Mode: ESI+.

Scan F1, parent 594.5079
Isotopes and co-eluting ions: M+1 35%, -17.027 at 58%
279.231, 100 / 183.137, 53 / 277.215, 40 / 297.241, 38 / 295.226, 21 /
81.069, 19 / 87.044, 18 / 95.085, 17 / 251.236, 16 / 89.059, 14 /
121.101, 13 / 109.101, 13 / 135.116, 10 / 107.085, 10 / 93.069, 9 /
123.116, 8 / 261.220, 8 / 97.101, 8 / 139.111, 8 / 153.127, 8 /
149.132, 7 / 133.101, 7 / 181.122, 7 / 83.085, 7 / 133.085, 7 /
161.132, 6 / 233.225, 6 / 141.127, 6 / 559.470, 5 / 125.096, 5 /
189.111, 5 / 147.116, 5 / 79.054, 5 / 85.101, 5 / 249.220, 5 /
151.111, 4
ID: C36H68NO5+; most likely C36H64O5 as [M+NH4]+. No structure assigned. Estimated probability 0.79. RT = 1.6 min CE 35.
Fragment ions: 79.054: C6H7+; 81.069: C6H9+; 83.085: C6H11+; 85.101: C6H13+; 87.044: C4H7O2+; 93.069: C7H9+; 95.085: C7H11+; 97.101: C7H13+; 107.085: C8H11+; 109.101: C8H13+; 121.101: C9H13+; 123.116: C9H15+; 125.096: C8H13O+; 133.101: C10H13+; 135.116: C10H15+; 139.111: C9H15O+; 141.127: C9H17O+; 147.116: C11H15+; 149.132: C11H17+; 151.111: C10H15O+; 153.127: C10H17O+; 161.132: C12H17+; 181.122: C11H17O2+; 183.137: C11H19O2+; 189.111: C9H17O4+; 233.225: C17H29+; 249.220: C17H29O+; 251.236: C17H31O+; 261.220: C18H29O+; 277.215: C18H29O2+; 279.231: C18H31O2+; 295.226: C18H31O3+; 297.241: C18H33O3+; 559.470: C36H63O4+

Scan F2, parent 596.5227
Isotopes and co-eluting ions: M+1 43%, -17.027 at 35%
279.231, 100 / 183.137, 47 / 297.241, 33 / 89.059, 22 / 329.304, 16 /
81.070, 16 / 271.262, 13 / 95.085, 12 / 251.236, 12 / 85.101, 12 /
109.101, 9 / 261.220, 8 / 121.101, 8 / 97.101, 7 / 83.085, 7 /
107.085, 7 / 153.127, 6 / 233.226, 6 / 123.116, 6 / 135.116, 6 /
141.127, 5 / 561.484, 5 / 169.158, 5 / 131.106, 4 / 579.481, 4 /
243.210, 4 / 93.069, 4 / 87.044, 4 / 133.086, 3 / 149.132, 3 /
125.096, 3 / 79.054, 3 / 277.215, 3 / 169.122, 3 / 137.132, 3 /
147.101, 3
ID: C36H70NO5+; most likely C36H66O5 as [M+NH4]+. No structure assigned. Estimated probability 0.78. RT = 1.7 min CE 35.
Fragment ions: 81.070: C6H9+; 83.085: C6H11+; 85.101: C6H13+; 95.085: C7H11+; 97.101: C7H13+; 107.085: C8H11+; 109.101: C8H13+; 121.101: C9H13+; 123.116: C9H15+; 131.106: C7H15O2+; 135.116: C10H15+; 141.127: C9H17O+; 153.127: C10H17O+; 169.158: C11H21O+; 183.137: C11H19O2+; 233.226: C17H29+; 251.236: C17H31O+; 261.220: C18H29O+; 271.262: C17H35O2+; 279.231: C18H31O2+; 297.241: C18H33O3+; 329.304: C20H41O3+; 561.484: C36H65O4+

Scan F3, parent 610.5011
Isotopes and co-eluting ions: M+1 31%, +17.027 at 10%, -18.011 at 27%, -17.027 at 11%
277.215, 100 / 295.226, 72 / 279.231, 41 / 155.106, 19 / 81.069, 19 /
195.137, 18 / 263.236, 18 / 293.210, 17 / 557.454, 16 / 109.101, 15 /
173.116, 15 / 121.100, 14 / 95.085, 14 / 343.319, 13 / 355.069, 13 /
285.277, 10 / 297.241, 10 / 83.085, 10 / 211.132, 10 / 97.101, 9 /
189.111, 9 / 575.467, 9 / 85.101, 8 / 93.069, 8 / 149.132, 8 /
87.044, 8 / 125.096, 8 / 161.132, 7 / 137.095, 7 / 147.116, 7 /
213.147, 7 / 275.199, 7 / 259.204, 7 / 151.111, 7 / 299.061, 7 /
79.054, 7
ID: C36H68NO6+; most likely C36H64O6 as [M+NH4]+. No structure assigned. Estimated probability 0.95. RT = 1.7 min CE 35.
Fragment ions: 79.054: C6H7+; 81.069: C6H9+; 83.085: C6H11+; 85.101: C6H13+; 87.044: C4H7O2+; 93.069: C7H9+; 95.085: C7H11+; 97.101: C7H13+; 109.101: C8H13+; 121.100: C9H13+; 125.096: C8H13O+; 137.095: C9H13O+; 147.116: C11H15+; 149.132: C11H17+; 151.111: C10H15O+; 155.106: C9H15O2+; 161.132: C12H17+; 173.116: C9H17O3+; 189.111: C9H17O4+; 195.137: C12H19O2+; 211.132: C12H19O3+; 213.147: C12H21O3+; 259.204: C18H27O+; 263.236: C18H31O+; 275.199: C18H27O2+; 277.215: C18H29O2+; 279.231: C18H31O2+; 285.277: C18H37O2+; 293.210: C18H29O3+; 295.226: C18H31O3+; 297.241: C18H33O3+; 343.319: C21H43O3+; 557.454: C36H61O4+

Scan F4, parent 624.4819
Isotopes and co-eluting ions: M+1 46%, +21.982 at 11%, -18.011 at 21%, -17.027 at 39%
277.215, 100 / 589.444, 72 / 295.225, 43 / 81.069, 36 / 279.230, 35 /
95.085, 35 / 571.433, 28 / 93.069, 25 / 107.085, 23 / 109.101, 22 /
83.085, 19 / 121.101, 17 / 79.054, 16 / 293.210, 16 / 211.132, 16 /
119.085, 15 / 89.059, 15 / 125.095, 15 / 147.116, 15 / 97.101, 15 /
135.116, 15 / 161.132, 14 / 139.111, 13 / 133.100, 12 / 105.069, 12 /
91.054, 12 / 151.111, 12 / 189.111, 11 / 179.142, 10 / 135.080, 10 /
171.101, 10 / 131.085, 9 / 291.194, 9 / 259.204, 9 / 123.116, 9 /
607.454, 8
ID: C36H66NO7+; most likely C36H62O7 as [M+NH4]+. No structure assigned. Estimated probability 0.92. RT = 1.7 min CE 35.
Fragment ions: 79.054: C6H7+; 81.069: C6H9+; 83.085: C6H11+; 91.054: C7H7+; 93.069: C7H9+; 95.085: C7H11+; 97.101: C7H13+; 105.069: C8H9+; 107.085: C8H11+; 109.101: C8H13+; 119.085: C9H11+; 121.101: C9H13+; 123.116: C9H15+; 125.095: C8H13O+; 131.085: C10H11+; 133.100: C10H13+; 135.080: C9H11O+; 135.116: C10H15+; 139.111: C9H15O+; 147.116: C11H15+; 151.111: C10H15O+; 161.132: C12H17+; 171.101: C9H15O3+; 179.142: C12H19O+; 189.111: C9H17O4+; 211.132: C12H19O3+; 259.204: C18H27O+; 277.215: C18H29O2+; 279.230: C18H31O2+; 291.194: C18H27O3+; 293.210: C18H29O3+; 295.225: C18H31O3+; 571.433: C36H59O5+; 589.444: C36H61O6+; 607.454: C36H63O7+

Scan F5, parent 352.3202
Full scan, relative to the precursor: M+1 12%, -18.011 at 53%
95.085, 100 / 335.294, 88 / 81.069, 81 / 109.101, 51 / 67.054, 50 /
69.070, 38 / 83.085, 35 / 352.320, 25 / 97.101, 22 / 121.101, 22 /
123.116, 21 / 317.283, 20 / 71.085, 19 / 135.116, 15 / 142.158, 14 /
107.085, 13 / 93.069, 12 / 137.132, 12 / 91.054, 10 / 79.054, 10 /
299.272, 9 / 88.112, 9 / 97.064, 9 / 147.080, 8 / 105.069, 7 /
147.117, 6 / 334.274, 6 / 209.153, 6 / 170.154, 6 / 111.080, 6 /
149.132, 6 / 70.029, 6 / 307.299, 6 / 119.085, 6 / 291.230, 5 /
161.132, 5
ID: Composition C22H42NO2+; not identified further. Estimated probability 1.00. RT = 1.7 min CE 35.
Fragment ions: 67.054: C5H7+; 69.070: C5H9+; 70.029: C3H4NO+; 71.085: C5H11+; 79.054: C6H7+; 81.069: C6H9+; 83.085: C6H11+; 88.112: C5H14N+; 91.054: C7H7+; 93.069: C7H9+; 95.085: C7H11+; 97.064: C6H9O+; 97.101: C7H13+; 105.069: C8H9+; 107.085: C8H11+; 109.101: C8H13+; 111.080: C7H11O+; 119.085: C9H11+; 121.101: C9H13+; 123.116: C9H15+; 135.116: C10H15+; 137.132: C10H17+; 142.158: C9H20N+; 147.080: C10H11O+; 147.117: C11H15+; 149.132: C11H17+; 161.132: C12H17+; 170.154: C10H20NO+; 209.153: C13H21O2+; 299.272: C22H35+; 307.299: C21H39O+; 317.283: C22H37O+; 335.294: C22H39O2+; 352.320: C22H42NO2+ (precursor)

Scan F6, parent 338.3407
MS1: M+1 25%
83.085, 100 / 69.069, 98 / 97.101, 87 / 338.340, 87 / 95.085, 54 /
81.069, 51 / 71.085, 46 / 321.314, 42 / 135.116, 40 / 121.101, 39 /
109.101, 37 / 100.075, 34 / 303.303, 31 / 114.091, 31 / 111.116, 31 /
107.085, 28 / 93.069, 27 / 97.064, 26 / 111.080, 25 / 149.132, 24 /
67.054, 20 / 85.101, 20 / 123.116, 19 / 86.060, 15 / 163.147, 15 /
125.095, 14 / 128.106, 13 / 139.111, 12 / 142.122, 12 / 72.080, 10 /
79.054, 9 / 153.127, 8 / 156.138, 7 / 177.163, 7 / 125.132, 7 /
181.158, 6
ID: Composition C22H44NO+; not identified further. Class: Fatty Acyls. Estimated probability 1.00. RT = 1.7 min CE 35.
Fragment ions: 67.054: C5H7+; 69.069: C5H9+; 71.085: C5H11+; 72.080: C4H10N+; 79.054: C6H7+; 81.069: C6H9+; 83.085: C6H11+; 85.101: C6H13+; 86.060: C4H8NO+; 93.069: C7H9+; 95.085: C7H11+; 97.064: C6H9O+; 97.101: C7H13+; 100.075: C5H10NO+; 107.085: C8H11+; 109.101: C8H13+; 111.080: C7H11O+; 111.116: C8H15+; 114.091: C6H12NO+; 121.101: C9H13+; 123.116: C9H15+; 125.095: C8H13O+; 125.132: C9H17+; 128.106: C7H14NO+; 135.116: C10H15+; 139.111: C9H15O+; 142.122: C8H16NO+; 149.132: C11H17+; 153.127: C10H17O+; 156.138: C9H18NO+; 163.147: C12H19+; 177.163: C13H21+; 181.158: C12H21O+; 303.303: C22H39+; 321.314: C22H41O+; 338.340: C22H44NO+ (precursor)

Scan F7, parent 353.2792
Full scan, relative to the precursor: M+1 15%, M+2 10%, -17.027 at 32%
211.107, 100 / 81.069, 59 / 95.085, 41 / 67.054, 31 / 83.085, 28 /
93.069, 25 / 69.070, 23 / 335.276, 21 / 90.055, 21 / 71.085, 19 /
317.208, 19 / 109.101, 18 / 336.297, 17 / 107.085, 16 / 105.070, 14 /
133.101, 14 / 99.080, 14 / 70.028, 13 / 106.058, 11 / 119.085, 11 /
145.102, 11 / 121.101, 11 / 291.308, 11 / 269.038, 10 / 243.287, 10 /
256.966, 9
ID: Composition C20H37N2O3+; not identified further. Another ion of the same compound would help confirm this. Estimated probability 0.92. RT = 1.8 min CE 35.
Fragment ions: 67.054: C5H7+; 69.070: C5H9+; 70.028: C3H4NO+; 71.085: C5H11+; 81.069: C6H9+; 83.085: C6H11+; 90.055: C3H8NO2+; 93.069: C7H9+; 95.085: C7H11+; 99.080: C6H11O+; 105.070: C8H9+; 107.085: C8H11+; 109.101: C8H13+; 119.085: C9H11+; 121.101: C9H13+; 133.101: C10H13+; 211.107: C10H15N2O3+

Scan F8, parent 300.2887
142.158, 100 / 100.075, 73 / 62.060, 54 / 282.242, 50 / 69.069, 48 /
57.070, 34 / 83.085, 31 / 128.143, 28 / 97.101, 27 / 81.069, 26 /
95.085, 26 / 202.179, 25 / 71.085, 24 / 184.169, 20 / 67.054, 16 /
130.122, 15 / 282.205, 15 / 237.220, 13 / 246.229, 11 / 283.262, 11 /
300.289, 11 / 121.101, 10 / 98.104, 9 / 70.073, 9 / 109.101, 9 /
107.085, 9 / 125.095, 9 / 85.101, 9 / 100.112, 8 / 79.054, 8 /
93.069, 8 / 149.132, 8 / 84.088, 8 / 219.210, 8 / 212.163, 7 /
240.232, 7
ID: N-acylethanolamine; NAE 16:0; C18H37NO2; [M+H]+. RT = 1.8 min CE 35.
Fragment ions: 57.070: C4H9+; 62.060: C2H8NO+; 67.054: C5H7+; 69.069: C5H9+; 71.085: C5H11+; 79.054: C6H7+; 81.069: C6H9+; 83.085: C6H11+; 85.101: C6H13+; 93.069: C7H9+; 95.085: C7H11+; 97.101: C7H13+; 100.075: C5H10NO+; 100.112: C6H14N+; 107.085: C8H11+; 109.101: C8H13+; 121.101: C9H13+; 125.095: C8H13O+; 128.143: C8H18N+; 130.122: C7H16NO+; 142.158: C9H20N+; 149.132: C11H17+; 184.169: C11H22NO+; 202.179: C11H24NO2+; 219.210: C16H27+; 237.220: C16H29O+; 240.232: C15H30NO+; 283.262: C18H35O2+; 300.289: C18H38NO2+ (precursor)

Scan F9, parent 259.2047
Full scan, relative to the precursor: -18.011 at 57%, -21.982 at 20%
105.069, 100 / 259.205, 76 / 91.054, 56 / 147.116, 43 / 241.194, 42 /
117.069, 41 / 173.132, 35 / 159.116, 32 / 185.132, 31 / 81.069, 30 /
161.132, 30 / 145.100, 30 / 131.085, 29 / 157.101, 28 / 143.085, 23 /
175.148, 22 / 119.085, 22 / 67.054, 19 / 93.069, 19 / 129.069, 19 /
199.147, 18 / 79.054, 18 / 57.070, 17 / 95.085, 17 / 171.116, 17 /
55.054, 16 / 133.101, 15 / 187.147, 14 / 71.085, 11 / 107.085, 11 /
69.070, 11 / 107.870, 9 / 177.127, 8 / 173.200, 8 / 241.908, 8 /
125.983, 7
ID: Composition C18H27O+; not identified further. Class: Fatty Acyls. Estimated probability 1.00. RT = 1.8 min CE 35.
Fragment ions: 55.054: C4H7+; 57.070: C4H9+; 67.054: C5H7+; 69.070: C5H9+; 71.085: C5H11+; 79.054: C6H7+; 81.069: C6H9+; 91.054: C7H7+; 93.069: C7H9+; 95.085: C7H11+; 105.069: C8H9+; 107.085: C8H11+; 117.069: C9H9+; 119.085: C9H11+; 129.069: C10H9+; 131.085: C10H11+; 133.101: C10H13+; 143.085: C11H11+; 145.100: C11H13+; 147.116: C11H15+; 157.101: C12H13+; 159.116: C12H15+; 161.132: C12H17+; 171.116: C13H15+; 173.132: C13H17+; 175.148: C13H19+; 177.127: C12H17O+; 185.132: C14H17+; 187.147: C14H19+; 199.147: C15H19+; 241.194: C18H25+; 259.205: C18H27O+ (precursor)

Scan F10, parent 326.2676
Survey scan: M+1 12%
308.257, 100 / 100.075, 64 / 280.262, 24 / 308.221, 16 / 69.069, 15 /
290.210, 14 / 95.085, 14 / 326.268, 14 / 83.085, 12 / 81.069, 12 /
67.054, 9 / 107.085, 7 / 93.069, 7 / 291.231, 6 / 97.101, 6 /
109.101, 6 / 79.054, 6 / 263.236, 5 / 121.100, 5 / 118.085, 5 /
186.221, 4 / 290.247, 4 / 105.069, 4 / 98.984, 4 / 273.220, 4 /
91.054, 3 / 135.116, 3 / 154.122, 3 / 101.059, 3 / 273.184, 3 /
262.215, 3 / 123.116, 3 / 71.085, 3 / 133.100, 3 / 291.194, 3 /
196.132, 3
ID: Composition C19H36NO3+; not identified further. Estimated probability 0.99. RT = 1.9 min CE 35.
Fragment ions: 67.054: C5H7+; 69.069: C5H9+; 79.054: C6H7+; 81.069: C6H9+; 83.085: C6H11+; 93.069: C7H9+; 95.085: C7H11+; 97.101: C7H13+; 100.075: C5H10NO+; 107.085: C8H11+; 109.101: C8H13+; 118.085: C5H12NO2+; 121.100: C9H13+; 186.221: C12H28N+; 263.236: C18H31O+; 280.262: C18H34NO+; 291.231: C19H31O2+; 308.257: C19H34NO2+; 326.268: C19H36NO3+ (precursor)

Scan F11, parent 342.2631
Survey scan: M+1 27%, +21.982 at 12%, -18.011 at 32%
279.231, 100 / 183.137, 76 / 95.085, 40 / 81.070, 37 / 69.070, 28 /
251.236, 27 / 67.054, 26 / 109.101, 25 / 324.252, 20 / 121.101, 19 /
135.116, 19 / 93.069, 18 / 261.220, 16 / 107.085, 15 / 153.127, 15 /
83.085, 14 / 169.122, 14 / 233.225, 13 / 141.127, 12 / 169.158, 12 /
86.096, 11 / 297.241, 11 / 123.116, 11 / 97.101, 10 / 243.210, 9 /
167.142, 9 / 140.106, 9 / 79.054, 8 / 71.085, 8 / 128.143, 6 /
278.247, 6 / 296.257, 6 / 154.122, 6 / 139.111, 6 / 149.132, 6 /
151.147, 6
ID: Composition C19H36NO4+; not identified further. Estimated probability 0.99. RT = 1.9 min CE 35.
Fragment ions: 67.054: C5H7+; 69.070: C5H9+; 71.085: C5H11+; 79.054: C6H7+; 81.070: C6H9+; 83.085: C6H11+; 86.096: C5H12N+; 93.069: C7H9+; 95.085: C7H11+; 97.101: C7H13+; 107.085: C8H11+; 109.101: C8H13+; 121.101: C9H13+; 123.116: C9H15+; 128.143: C8H18N+; 135.116: C10H15+; 139.111: C9H15O+; 140.106: C8H14NO+; 141.127: C9H17O+; 149.132: C11H17+; 151.147: C11H19+; 153.127: C10H17O+; 154.122: C9H16NO+; 167.142: C11H19O+; 169.122: C10H17O2+; 169.158: C11H21O+; 183.137: C11H19O2+; 233.225: C17H29+; 243.210: C18H27+; 251.236: C17H31O+; 261.220: C18H29O+; 278.247: C18H32NO+; 279.231: C18H31O2+; 296.257: C18H34NO2+; 297.241: C18H33O3+; 324.252: C19H34NO3+

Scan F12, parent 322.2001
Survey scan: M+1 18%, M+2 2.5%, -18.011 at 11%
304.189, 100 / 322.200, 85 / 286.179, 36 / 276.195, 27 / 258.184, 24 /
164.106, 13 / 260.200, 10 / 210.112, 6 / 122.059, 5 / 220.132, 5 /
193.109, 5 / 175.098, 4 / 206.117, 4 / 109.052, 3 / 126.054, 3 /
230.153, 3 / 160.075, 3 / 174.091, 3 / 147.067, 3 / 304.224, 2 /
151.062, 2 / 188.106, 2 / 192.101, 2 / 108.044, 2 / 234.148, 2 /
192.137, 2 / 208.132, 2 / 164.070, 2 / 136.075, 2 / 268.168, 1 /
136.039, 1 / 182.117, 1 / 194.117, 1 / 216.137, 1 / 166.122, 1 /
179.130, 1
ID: C18H28NO4+; most likely C18H27NO4 as [M+H]+. No structure assigned. Estimated probability 0.97. RT = 1.9 min CE 35.
Fragment ions: 122.059: C7H8NO+; 164.106: C10H14NO+; 210.112: C11H16NO3+; 220.132: C13H18NO2+; 258.184: C17H24NO+; 260.200: C17H26NO+; 276.195: C17H26NO2+; 286.179: C18H24NO2+; 304.189: C18H26NO3+; 322.200: C18H28NO4+ (precursor)

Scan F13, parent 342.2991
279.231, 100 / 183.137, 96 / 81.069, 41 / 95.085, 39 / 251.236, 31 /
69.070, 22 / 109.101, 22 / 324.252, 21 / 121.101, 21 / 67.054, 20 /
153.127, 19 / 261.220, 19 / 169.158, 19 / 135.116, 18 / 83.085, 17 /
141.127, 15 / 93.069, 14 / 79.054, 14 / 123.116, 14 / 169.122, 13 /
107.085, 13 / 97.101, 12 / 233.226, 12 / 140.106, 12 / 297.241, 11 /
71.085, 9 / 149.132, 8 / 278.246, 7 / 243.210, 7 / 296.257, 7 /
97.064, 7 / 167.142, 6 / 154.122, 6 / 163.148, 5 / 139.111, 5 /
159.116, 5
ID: Composition C20H40NO3+; not identified further. Estimated probability 0.93. RT = 1.9 min CE 35.
Fragment ions: 67.054: C5H7+; 69.070: C5H9+; 71.085: C5H11+; 79.054: C6H7+; 81.069: C6H9+; 83.085: C6H11+; 93.069: C7H9+; 95.085: C7H11+; 97.064: C6H9O+; 97.101: C7H13+; 107.085: C8H11+; 109.101: C8H13+; 121.101: C9H13+; 123.116: C9H15+; 135.116: C10H15+; 139.111: C9H15O+; 140.106: C8H14NO+; 141.127: C9H17O+; 149.132: C11H17+; 153.127: C10H17O+; 154.122: C9H16NO+; 159.116: C12H15+; 163.148: C12H19+; 167.142: C11H19O+; 169.122: C10H17O2+; 169.158: C11H21O+; 183.137: C11H19O2+; 233.226: C17H29+; 243.210: C18H27+; 251.236: C17H31O+; 261.220: C18H29O+; 278.246: C18H32NO+; 279.231: C18H31O2+; 296.257: C18H34NO2+; 297.241: C18H33O3+

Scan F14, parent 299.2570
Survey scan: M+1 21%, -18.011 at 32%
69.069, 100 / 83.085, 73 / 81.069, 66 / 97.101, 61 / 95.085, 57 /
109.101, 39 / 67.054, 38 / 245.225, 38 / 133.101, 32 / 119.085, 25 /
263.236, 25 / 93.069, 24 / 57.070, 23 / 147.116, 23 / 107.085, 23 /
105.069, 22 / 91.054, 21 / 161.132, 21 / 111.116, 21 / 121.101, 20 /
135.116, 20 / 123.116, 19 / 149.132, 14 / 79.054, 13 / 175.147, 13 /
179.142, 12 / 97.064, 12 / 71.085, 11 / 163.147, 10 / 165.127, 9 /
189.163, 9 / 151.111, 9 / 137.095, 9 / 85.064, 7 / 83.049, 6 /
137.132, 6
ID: Composition C18H35O3+; not identified further. Estimated probability 1.00. RT = 1.9 min CE 35.
Fragment ions: 57.070: C4H9+; 67.054: C5H7+; 69.069: C5H9+; 71.085: C5H11+; 79.054: C6H7+; 81.069: C6H9+; 83.049: C5H7O+; 83.085: C6H11+; 85.064: C5H9O+; 91.054: C7H7+; 93.069: C7H9+; 95.085: C7H11+; 97.064: C6H9O+; 97.101: C7H13+; 105.069: C8H9+; 107.085: C8H11+; 109.101: C8H13+; 111.116: C8H15+; 119.085: C9H11+; 121.101: C9H13+; 123.116: C9H15+; 133.101: C10H13+; 135.116: C10H15+; 137.095: C9H13O+; 137.132: C10H17+; 147.116: C11H15+; 149.132: C11H17+; 151.111: C10H15O+; 161.132: C12H17+; 163.147: C12H19+; 245.225: C18H29+; 263.236: C18H31O+

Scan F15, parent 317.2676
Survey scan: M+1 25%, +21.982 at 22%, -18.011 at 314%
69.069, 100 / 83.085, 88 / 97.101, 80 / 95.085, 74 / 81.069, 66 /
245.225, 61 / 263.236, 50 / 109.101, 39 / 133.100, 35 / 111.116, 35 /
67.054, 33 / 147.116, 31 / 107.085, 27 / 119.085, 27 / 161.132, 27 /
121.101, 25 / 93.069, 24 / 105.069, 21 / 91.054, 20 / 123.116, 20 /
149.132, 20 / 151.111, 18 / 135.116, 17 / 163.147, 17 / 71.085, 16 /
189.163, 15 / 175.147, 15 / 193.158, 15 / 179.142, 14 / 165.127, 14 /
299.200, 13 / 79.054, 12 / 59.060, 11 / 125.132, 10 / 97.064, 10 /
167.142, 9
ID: C18H37O4+; most likely C18H36O4 as [M+H]+. No structure assigned. Class: Fatty Acyls. Estimated probability 0.98. RT = 1.9 min CE 35.
Fragment ions: 67.054: C5H7+; 69.069: C5H9+; 71.085: C5H11+; 79.054: C6H7+; 81.069: C6H9+; 83.085: C6H11+; 91.054: C7H7+; 93.069: C7H9+; 95.085: C7H11+; 97.064: C6H9O+; 97.101: C7H13+; 105.069: C8H9+; 107.085: C8H11+; 109.101: C8H13+; 111.116: C8H15+; 119.085: C9H11+; 121.101: C9H13+; 123.116: C9H15+; 125.132: C9H17+; 133.100: C10H13+; 135.116: C10H15+; 147.116: C11H15+; 149.132: C11H17+; 151.111: C10H15O+; 161.132: C12H17+; 163.147: C12H19+; 165.127: C11H17O+; 167.142: C11H19O+; 245.225: C18H29+; 263.236: C18H31O+

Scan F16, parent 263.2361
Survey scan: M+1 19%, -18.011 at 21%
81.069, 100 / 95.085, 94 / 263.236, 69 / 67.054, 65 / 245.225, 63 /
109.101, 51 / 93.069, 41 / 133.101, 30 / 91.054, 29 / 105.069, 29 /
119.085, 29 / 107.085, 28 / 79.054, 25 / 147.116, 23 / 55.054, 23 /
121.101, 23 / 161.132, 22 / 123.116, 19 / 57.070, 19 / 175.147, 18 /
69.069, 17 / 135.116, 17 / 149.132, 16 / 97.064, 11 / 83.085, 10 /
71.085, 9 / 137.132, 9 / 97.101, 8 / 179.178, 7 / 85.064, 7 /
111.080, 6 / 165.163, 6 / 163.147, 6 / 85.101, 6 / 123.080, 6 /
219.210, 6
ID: Composition C18H31O+; not identified further. Class: Fatty Acyls. Estimated probability 1.00. Possibly an in-source product of F14. RT = 1.9 min CE 35.
Fragment ions: 55.054: C4H7+; 57.070: C4H9+; 67.054: C5H7+; 69.069: C5H9+; 71.085: C5H11+; 79.054: C6H7+; 81.069: C6H9+; 83.085: C6H11+; 85.064: C5H9O+; 85.101: C6H13+; 91.054: C7H7+; 93.069: C7H9+; 95.085: C7H11+; 97.064: C6H9O+; 97.101: C7H13+; 105.069: C8H9+; 107.085: C8H11+; 109.101: C8H13+; 111.080: C7H11O+; 119.085: C9H11+; 121.101: C9H13+; 123.080: C8H11O+; 123.116: C9H15+; 133.101: C10H13+; 135.116: C10H15+; 137.132: C10H17+; 147.116: C11H15+; 149.132: C11H17+; 161.132: C12H17+; 163.147: C12H19+; 165.163: C12H21+; 175.147: C13H19+; 179.178: C13H23+; 219.210: C16H27+; 245.225: C18H29+; 263.236: C18H31O+ (precursor)

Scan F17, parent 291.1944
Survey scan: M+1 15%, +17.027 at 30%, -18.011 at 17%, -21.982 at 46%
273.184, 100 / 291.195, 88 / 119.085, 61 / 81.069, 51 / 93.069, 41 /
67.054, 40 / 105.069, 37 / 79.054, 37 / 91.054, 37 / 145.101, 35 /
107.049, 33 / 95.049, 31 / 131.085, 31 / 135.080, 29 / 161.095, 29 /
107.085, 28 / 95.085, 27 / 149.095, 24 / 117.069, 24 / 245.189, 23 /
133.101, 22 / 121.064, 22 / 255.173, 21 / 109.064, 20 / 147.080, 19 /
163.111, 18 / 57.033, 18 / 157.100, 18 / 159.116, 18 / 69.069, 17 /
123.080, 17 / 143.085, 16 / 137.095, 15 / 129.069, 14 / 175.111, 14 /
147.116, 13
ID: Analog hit: Prostaglandin A1 | CCCCCC(O)C=CC1C=CC(=O)C1CCCCCCC(=O)O | [M+H-H2O]+ | delta -28.0313 | -C2H4. Ion formula C18H27O3+. The link is tentative. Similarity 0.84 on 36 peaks. RT = 1.9 min CE 35.
Fragment ions: 67.054: C5H7+; 69.069: C5H9+; 79.054: C6H7+; 81.069: C6H9+; 91.054: C7H7+; 93.069: C7H9+; 95.049: C6H7O+; 95.085: C7H11+; 105.069: C8H9+; 107.049: C7H7O+; 107.085: C8H11+; 109.064: C7H9O+; 117.069: C9H9+; 119.085: C9H11+; 121.064: C8H9O+; 123.080: C8H11O+; 129.069: C10H9+; 131.085: C10H11+; 133.101: C10H13+; 135.080: C9H11O+; 143.085: C11H11+; 145.101: C11H13+; 147.080: C10H11O+; 147.116: C11H15+; 157.100: C12H13+; 159.116: C12H15+; 161.095: C11H13O+; 163.111: C11H15O+; 175.111: C12H15O+; 245.189: C17H25O+; 255.173: C18H23O+; 273.184: C18H25O2+; 291.195: C18H27O3+ (precursor)

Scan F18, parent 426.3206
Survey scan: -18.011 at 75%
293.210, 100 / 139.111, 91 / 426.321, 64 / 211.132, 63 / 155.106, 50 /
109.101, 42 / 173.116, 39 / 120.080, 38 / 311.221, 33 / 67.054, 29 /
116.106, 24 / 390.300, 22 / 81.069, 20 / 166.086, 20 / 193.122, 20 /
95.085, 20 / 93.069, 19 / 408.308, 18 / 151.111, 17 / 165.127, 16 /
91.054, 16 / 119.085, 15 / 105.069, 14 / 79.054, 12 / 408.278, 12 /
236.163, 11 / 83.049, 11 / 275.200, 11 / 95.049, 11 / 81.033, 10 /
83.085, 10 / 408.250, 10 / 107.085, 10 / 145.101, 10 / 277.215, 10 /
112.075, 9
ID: Formula only (level 4): ion C24H44NO5+; adduct uncertain. RT = 1.9 min CE 35.
Fragment ions: 67.054: C5H7+; 79.054: C6H7+; 81.033: C5H5O+; 81.069: C6H9+; 83.049: C5H7O+; 83.085: C6H11+; 91.054: C7H7+; 93.069: C7H9+; 95.049: C6H7O+; 95.085: C7H11+; 105.069: C8H9+; 107.085: C8H11+; 109.101: C8H13+; 112.075: C6H10NO+; 116.106: C6H14NO+; 119.085: C9H11+; 120.080: C8H10N+; 139.111: C9H15O+; 145.101: C11H13+; 151.111: C10H15O+; 155.106: C9H15O2+; 165.127: C11H17O+; 166.086: C9H12NO2+; 173.116: C9H17O3+; 193.122: C12H17O2+; 211.132: C12H19O3+; 236.163: C14H22NO2+; 277.215: C18H29O2+; 293.210: C18H29O3+; 311.221: C18H31O4+; 408.308: C24H42NO4+; 426.321: C24H44NO5+ (precursor)

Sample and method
Sample origin: Homo sapiens
Instrument: Obitrap ID-X Tribrid
Material: tibial bone
Decomposition stage: Skeletonised
Method: HILIC, positive ESI, metabolomics
Clinical group: deceased body donor
Time: 872 days post-mortem
Project: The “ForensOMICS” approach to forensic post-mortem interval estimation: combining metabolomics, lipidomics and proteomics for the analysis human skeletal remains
